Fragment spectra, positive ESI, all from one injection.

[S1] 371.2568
[93.069[23] C7H9+; 105.070[35] C8H9+; 107.085[24] C8H11+; 121.101[26] C9H13+; 131.086[34] C10H11+; 133.100[25]; 145.102[100] C11H13+; 147.118[48] C11H15+; 149.134[33] C11H17+; 157.101[26] C12H13+; 159.117[37] C12H15+; 161.132[29] C12H17+; 173.132[29] C13H17+; 185.134[23] C14H17+; 187.148[32] C14H19+; 199.147[60] C15H19+; 201.163[54] C15H21+; 213.163[46] C16H21+; 215.181[23] C16H23+; 309.257[69] C23H33+; 337.253[22]; 355.263[28]]
Result: Ion formula C24H35O3+; adduct and structure open. (p = 0.98). Retention 2.9 min.

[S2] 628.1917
[223.064[70] C14H9NO2+•; 224.065[28]; 225.043[55] C13H7NO3+•; 227.042[14] C6H11O9+; 266.998[25] C7H7O11+; 268.980[15] C6H5O12+; 281.052[12] C9H13O10+; 285.010[44] C7H9O12+; 286.011[16]; 297.083[10] C10H17O10+; 299.062[73] C9H15O11+; 300.062[27]; 303.023[33] C10H9NO10+•; 304.018[10]; 355.069[100]; 356.070[47]; 357.063[26] C18H13O8+; 359.026[43] C13H11O12+; 371.097[16] C16H19O10+; 373.080[25] C18H15NO8+•; 374.082[11]; 429.087[19] C14H21O15+]
Result: Level 4: C27H34NO16+. Retention 6.7 min.

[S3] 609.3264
[124.075[7] C7H10NO+; 180.102[100] C10H14NO2+; 181.106[11]; 182.080[5]; 287.139[10] C16H19N2O3+; 303.171[27] C17H23N2O3+; 304.172[5]; 305.148[9]; 359.161[4] C19H23N2O5+; 361.175[7]; 484.245[10]]
Result: Likely formula C33H44N4O7 ([M+H]+, ion C33H45N4O7+). Class: Tetrapyrroles and derivatives. (p = 0.93). Retention 2.4 min.
Ranked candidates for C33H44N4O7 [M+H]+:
- CCC1=C(C)C(Cc2[nH]c(Cc3[nH]c(CC4NC(=O)C(C)=C4CCO)c(C)c3CCC(=O)O)c(CCC(=O)O)c2C)NC1=O (0.15)
- not listed (0.85)

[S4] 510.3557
[86.096[6] C5H12N+; 98.982[4]; 104.108[8] C5H14NO+; 125.001[8]; 184.074[100] C5H15NO4P+; 185.080[6]; 198.090[18] C6H17NO4P+; 339.289[12] C21H39O3+]
Result: lysophosphatidylcholine; LPC 17:0; C25H52NO7P; [M+H]+. Retention 3.7 min.

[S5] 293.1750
[95.085[37] C7H11+; 105.070[51] C8H9+; 107.086[28] C8H11+; 119.086[40] C9H11+; 123.045[42] C7H7O2+; 123.081[56] C8H11O+; 133.104[29]; 145.103[51] C11H13+; 147.079[29]; 149.097[27] C10H13O+; 159.118[62] C12H15+; 169.101[46]; 171.116[67] C13H15+; 173.096[75] C12H13O+; 177.128[28] C12H17O+; 187.149[54] C14H19+; 201.127[28] C14H17O+; 201.165[66] C15H21+; 202.170[28]; 211.150[38] C16H19+; 229.159[100] C16H21O+; 247.169[71] C16H23O2+]
Result: Likely formula C17H24O4 ([M+H]+, ion C17H25O4+). (p = 0.91). Retention 2.3 min.
Ranked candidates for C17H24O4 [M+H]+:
- Aquilarabietic acid K, CC1(C(=O)O)CCCC2(C)C3CCC(=O)CC3C(=O)CC12 (0.42)
- CC1(C(=O)O)CCCC2(C)C1CCC1=CC(=O)CCC12O (0.07)
- CC1(C(=O)O)CCCC2(C)C1CCC13OC1C(=O)CCC23 (0.06)
- CC1(C(=O)O)CCCC2(C)C3CCC(=O)C(O)=C3CCC12 (0.05)
- not listed (0.40)

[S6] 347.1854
[105.069[17] C8H9+; 107.086[20] C8H11+; 119.086[16] C9H11+; 129.070[17] C10H9+; 143.087[17] C11H11+; 145.065[90] C10H9O+; 145.101[22] C11H13+; 147.079[21]; 163.075[60] C10H11O2+; 164.079[27]; 171.080[16] C12H11O+; 171.119[18]; 185.135[17]; 199.111[17] C14H15O+; 225.126[28] C16H17O+; 227.106[16] C15H15O2+; 235.151[16]; 237.126[15] C17H17O+; 265.157[18]; 283.171[16] C19H23O2+; 329.174[41] C20H25O4+; 347.185[100] C20H27O5+ (precursor)]
Result: Ion formula C20H27O5+; adduct and structure open. (p = 1.00). Retention 2.0 min.
Ranked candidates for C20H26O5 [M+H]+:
- Macrocalin A, C=C1C(=O)C23CC1CCC2C12COC(O)C1C(C)(C)CCC2OC3=O (0.07)
- trichorabdalA, C=C1C(=O)C23CC1CC(O)C2C1(CCCC(C)(C)C1C=O)COC3=O (0.04)
- not listed (0.89)

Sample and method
Sample origin: Mus musculus
Instrument: impact
This injection: genotype: ApoE knockout; material: feces
Study: ApoE-Knockout Mice Hypoxia Antibiotics
